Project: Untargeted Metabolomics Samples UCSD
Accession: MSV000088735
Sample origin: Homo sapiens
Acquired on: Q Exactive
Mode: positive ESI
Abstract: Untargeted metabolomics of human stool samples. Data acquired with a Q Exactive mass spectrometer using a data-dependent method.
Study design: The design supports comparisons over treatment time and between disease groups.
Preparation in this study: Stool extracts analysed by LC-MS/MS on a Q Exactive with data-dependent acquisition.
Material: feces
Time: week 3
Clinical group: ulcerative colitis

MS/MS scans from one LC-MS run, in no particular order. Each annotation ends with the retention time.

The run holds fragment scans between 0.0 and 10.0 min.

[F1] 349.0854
234.022 5 C11H8NO3S+
211.072 5 C9H11N2O4+
208.043 5 C10H10NO2S+
201.124 4
180.048 5 C9H10NOS+
165.066 7 C8H9N2O2+
160.043 9 C6H10NO2S+
137.006 5 C7H5OS+
134.060 14 C8H8NO+
114.001 100 C4H4NOS+
70.065 10 C4H8N+
[F2] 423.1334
207.077 5 C10H11N2O3+
180.085 10
179.082 100 C9H11N2O2+
160.043 7 C6H10NO2S+
123.064 4
122.060 70 C7H8NO+
114.001 19 C4H4NOS+
75.056 25 C2H7N2O+
[F3] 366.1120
211.072 6 C9H11N2O4+
208.043 14 C10H10NO2S+
190.050 4 C10H8NO3+
180.048 5 C9H10NOS+
165.066 4 C8H9N2O2+
160.043 11 C6H10NO2S+
134.060 16 C8H8NO+
115.004 4
114.001 100 C4H4NOS+
70.065 9 C4H8N+
[F4] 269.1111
269.111 100 precursor
223.054 8
210.022 6
190.915 4
156.027 83 C4H7NNaO4+
154.084 18 C6H13NNaO2+
137.046 4
110.072 5
91.891 4
89.060 4 C4H9O2+
80.037 4
59.921 3
[F5] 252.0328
252.033 22 precursor
224.038 100 C10H10NO3S+
197.118 11
178.033 25 C9H8NOS+
163.862 7
148.043 13
146.994 16
144.881 7
121.048 7
120.045 46 C7H6NO+
103.039 9
87.044 13
68.034 7
[F6] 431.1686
229.155 5
228.083 10
227.079 100 C11H12N2NaO2+
210.053 12 C11H9NNaO2+
96.006 8 C2H3NNaO2+
[F7] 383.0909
347.352 5
275.996 5
207.204 5
178.050 5 C9H8NO3+
174.059 18 C7H12NO2S+
162.039 5
160.043 100 C6H10NO2S+
128.053 15 C6H10NS+
121.029 61 C7H5O2+
116.071 6 C5H10NO2+
114.037 14 C5H8NS+
105.995 4
87.026 6 C4H7S+
[F8] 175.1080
159.076 43 C6H11N2O3+
158.092 21
157.108 4
130.098 21
129.102 35 C6H13N2O+
118.086 30 C5H12NO2+
116.071 65 C5H10NO2+
115.087 11 C5H11N2O+
114.055 5 C5H8NO2+
113.071 26 C5H9N2O+
112.087 7
87.100 5
86.097 6 C5H12N+
72.081 50 C4H10N+
70.065 100 C4H8N+
60.056 64
[F9] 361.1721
344.114 14
315.134 38
298.107 11
280.129 37 C13H18N3O4+
263.103 15 C13H15N2O4+
254.117 12
244.093 32 C9H14N3O5+
229.119 14 C10H17N2O4+
226.082 37 C9H12N3O4+
216.098 31 C8H14N3O4+
201.124 12 C9H17N2O3+
199.072 19 C8H11N2O4+
191.103 29 C7H15N2O4+
181.061 31 C8H9N2O3+
173.093 14 C7H13N2O3+
171.113 11 C8H15N2O2+
143.118 28 C7H15N2O+
133.061 19 C4H9N2O3+
129.103 37 C6H13N2O+
118.086 43 C5H12NO2+
102.055 30 C4H8NO2+
87.055 17 C3H7N2O+
86.097 18 C5H12N+
84.081 17 C5H10N+
84.045 57 C4H6NO+
74.060 31 C3H8NO+
72.081 100 C4H10N+
70.065 26 C4H8N+
[F10] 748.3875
276.171 12 C15H22N3O2+
245.077 18 C9H13N2O6+
229.155 7 C11H21N2O3+
217.082 10 C8H13N2O5+
181.061 5 C8H9N2O3+
130.106 7
129.103 100 C6H13N2O+
120.081 34 C8H10N+
84.081 26 C5H10N+
70.065 9 C4H8N+
[F11] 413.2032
227.103 11 C10H15N2O4+
199.108 18 C9H15N2O3+
188.112 7
187.108 100 C8H15N2O3+
159.028 5
70.065 80 C4H8N+
[F12] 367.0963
332.113 10
323.107 19 C15H19N2O4S+
305.096 9 C15H17N2O3S+
277.101 10 C14H17N2O2S+
247.107 15 C13H15N2O3+
243.113 11 C14H15N2O2+
235.072 11 C11H11N2O4+
230.081 37 C13H12NO3+
229.098 25 C13H13N2O2+
191.082 14 C10H11N2O2+
189.070 84
188.071 17 C11H10NO2+
184.076 11 C12H10NO+
183.059 15 C8H11N2OS+
174.059 9 C7H12NO2S+
160.043 100 C6H10NO2S+
156.081 17 C11H10N+
144.081 24 C10H10N+
136.076 20 C8H10NO+
129.102 11 C6H13N2O+
128.053 11 C6H10NS+
114.037 15 C5H8NS+
113.035 11 C4H5N2O2+
110.072 10
107.049 18 C7H7O+
84.081 9 C5H10N+
70.065 16 C4H8N+
69.045 9 C3H5N2+
[F13] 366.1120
207.077 5 C10H11N2O3+
161.046 6
160.043 100 C6H10NO2S+
114.037 14 C5H8NS+
113.035 12 C4H5N2O2+
[F14] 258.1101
258.110 20 precursor
241.082 6
184.074 7 C5H15NO4P+
130.050 13 C5H8NO3+
129.103 12
127.051 19
125.000 9 C2H6O4P+
110.071 6
105.110 5
104.107 100 C5H14NO+
86.097 9 C5H12N+
84.081 9 C5H10N+
84.045 31 C4H6NO+
[F15] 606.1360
430.074 29
402.079 18 C15H20N3O6S2+
350.089 10
349.085 57
336.065 10
332.059 23
310.057 10
309.054 69
259.071 15
241.031 37
235.071 10 C11H11N2O4+
224.038 21 C10H10NO3S+
217.061 73
195.026 14
192.066 13 C10H10NO3+
190.050 13 C10H8NO3+
189.066 11 C10H9N2O2+
187.054 9
177.999 18
162.055 26 C9H8NO2+
160.043 100 C6H10NO2S+
153.999 10
151.984 16
148.076 29 C9H10NO+
134.060 16 C8H8NO+
122.027 38 C3H8NO2S+
120.012 16 C3H6NO2S+
114.037 20 C5H8NS+
[F16] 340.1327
324.110 9
323.106 57 C15H19N2O4S+
305.095 6 C15H17N2O3S+
295.111 5 C14H19N2O3S+
229.064 12 C9H13N2O3S+
190.073 7
189.070 100 C7H13N2O2S+
174.058 4 C7H12NO2S+
160.043 10 C6H10NO2S+
143.064 5 C6H11N2S+
128.053 4 C6H10NS+
126.037 5 C6H8NS+
122.060 5 C7H8NO+
107.049 19 C7H7O+
69.045 6 C3H5N2+
[F17] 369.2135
369.213 6 precursor
252.135 5 C12H18N3O3+
215.139 12 C10H19N2O3+
155.082 58 C7H11N2O2+
128.090 4
127.087 100 C6H11N2O+
70.065 52 C4H8N+
[F18] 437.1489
425.873 7
402.669 6
385.929 6
349.086 8 C16H17N2O5S+
263.844 6
208.043 8 C10H10NO2S+
194.101 11
193.098 90 C10H13N2O2+
186.939 6
167.949 5
154.949 5
122.060 100 C7H8NO+
120.082 5
114.001 37 C4H4NOS+
91.891 7
90.977 5
89.071 29 C3H9N2O+
78.973 5
[F19] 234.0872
234.087 100 precursor
217.061 11 C11H9N2O3+
216.054 10
206.070 6
193.930 6
189.066 8 C10H9N2O2+
189.044 4
188.082 24 C10H10N3O+
187.108 8
173.071 5 C10H9N2O+
171.075 3
171.055 21 C10H7N2O+
170.071 28 C10H8N3+
162.074 3
161.071 23 C9H9N2O+
160.087 4 C9H10N3+
152.071 4 C8H10NO2+
145.076 11 C9H9N2+
144.069 18 C9H8N2+•
143.061 3 C9H7N2+
138.053 5
131.061 15 C8H7N2+
127.087 4
118.086 6
88.039 7 C3H6NO2+
86.097 19
84.960 9
72.081 12

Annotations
F1 (349.0854): C16H17N2O5S+; most likely C16H16N2O5S as [M+H]+. No structure assigned. tR 0.7 min.
F2 (423.1334): C18H23N4O6S+; most likely C18H22N4O6S as [M+H]+. No structure assigned. Confidence 1.00. tR 0.9 min.
Candidates for C18H22N4O6S [M+H]+, with the chance of each: 0.21 CC1(C)SC2C(NC(=O)C(NC(=O)CN)c3ccc(O)cc3)C(=O)N2C1C(=O)O (in silico); 0.79 other
F3 (366.1120): [M+H]+, C16H19N3O5S, CC1(C)SC2C(NC(=O)C(N)c3ccc(O)cc3)C(=O)N2C1C(=O)O, Amoxicillin [level 2]. tR 0.6 min.
F4 (269.1111): C10H18N2NaO5+; most likely C10H18N2O5 as [M+Na]+. No structure assigned. Confidence 0.96. tR 0.7 min.
Candidates for C10H18N2O5 [M+Na]+, with the chance of each: 0.07 aspartylleucine, CC(C)CC(NC(=O)C(N)CC(=O)O)C(=O)O; 0.03 Ile-Asp, CCC(C)C(N)C(=O)NC(CC(=O)O)C(=O)O; 0.90 other
F5 (252.0328): Ion C11H10NO4S+; neutral C11H9NO4S, RDBE 8; structure open. tR 1.8 min.
F6 (431.1686): Ion formula C22H24N4NaO4+; adduct and structure open. Confidence 0.98. tR 1.1 min.
F7 (383.0909): C16H19N2O7S+; most likely C16H18N2O7S as [M+H]+. No structure assigned. Confidence 0.95. tR 2.7 min.
Candidates for C16H18N2O7S [M+H]+, with the chance of each: 0.22 CC1(C)SC(C(NC(=O)C(=O)c2ccc(O)cc2)C(=O)O)NC1C(=O)O (in silico); 0.78 other
F8 (175.1080): C7H15N2O3+; most likely C7H14N2O3 as [M+H]+. No structure assigned. tR 0.4 min.
Candidates for C7H14N2O3 [M+H]+, with the chance of each: 0.49 Gly-Val, CC(C)C(NC(=O)CN)C(=O)O; 0.51 other
F9 (361.1721): C14H25N4O7+; most likely C14H24N4O7 as [M+H]+. No structure assigned. tR 0.4 min.
F10 (748.3875): Ion formula C35H54N7O11+; adduct and structure open. Confidence 0.99. tR 2.7 min.
F11 (413.2032): C18H29N4O7+; most likely C18H28N4O7 as [M+H]+. No structure assigned. Confidence 0.99. tR 0.4 min.
Candidates for C18H28N4O7 [M+H]+, with the chance of each: 0.20 CC(NC(=O)C1CCCN1C(=O)C(CCC(=O)O)NC(=O)C1CCCN1)C(=O)O (in silico); 0.80 other
F12 (367.0963): C16H19N2O6S+; most likely C16H18N2O6S as [M+H]+. No structure assigned. tR 0.5 min.
F13 (366.1120): C16H20N3O5S+; most likely C16H19N3O5S as [M+H]+. No structure assigned. Confidence 0.99. tR 2.4 min.
Candidates for C16H19N3O5S [M+H]+, with the chance of each: 0.18 amoxicillin diketopiperazine, CC1(C)SC(C2NC(=O)C(c3ccc(O)cc3)NC2=O)NC1C(=O)O; 0.82 other
F14 (258.1101): Ion formula C8H21NO6P+; adduct and structure open. Likely class: Glycerophospholipids. Confidence 1.00. tR 0.3 min.
F15 (606.1360): C22H32N5O9S3+; most likely C22H31N5O9S3 as [M+H]+. No structure assigned. tR 0.6 min.
Candidates for C22H31N5O9S3 [M+H]+, with the chance of each: 0.21 CC1(C)SC(C(NC(=O)C(N)c2ccc(O)cc2)C(=O)NC(CSSCC(N)C(=O)O)C(=O)O)NC1C(=O)O (in silico); 0.79 other
F16 (340.1327): Ion formula C15H22N3O4S+; adduct and structure open. tR 0.8 min.
F17 (369.2135): C17H29N4O5+; most likely C17H28N4O5 as [M+H]+. No structure assigned. Confidence 0.98. tR 1.1 min.
Candidates for C17H28N4O5 [M+H]+, with the chance of each: 0.22 CC(C)C(NC(=O)C1CCCN1C(=O)C1CCCN1C(=O)CN)C(=O)O (in silico); 0.78 other
F18 (437.1489): C19H25N4O6S+; most likely C19H24N4O6S as [M+H]+. No structure assigned. tR 1.4 min.
Candidates for C19H24N4O6S [M+H]+, with the chance of each: 0.21 CC(N)C(=O)NC(C(=O)NC1C(=O)N2C1SC(C)(C)C2C(=O)O)c1ccc(O)cc1 (in silico); 0.79 other
F19 (234.0872): C11H12N3O3+; most likely C11H11N3O3 as [M+H]+. No structure assigned. Confidence 0.72. tR 0.4 min.
Candidates for C11H11N3O3 [M+H]+, with the chance of each: 0.26 1-nitroso-tryptophan, NC(Cc1cn(N=O)c2ccccc12)C(=O)O; 0.09 2-amino-3-hydroxy-3-quinoxalin-2-ylpropanoic acid, NC(C(=O)O)C(O)c1cnc2ccccc2n1; 0.05 2-amino-3-(6-imino-7-oxo-1H-indol-3-yl)propanoic acid, N=C1C=Cc2c(CC(N)C(=O)O)c[nH]c2C1=O; 0.60 other
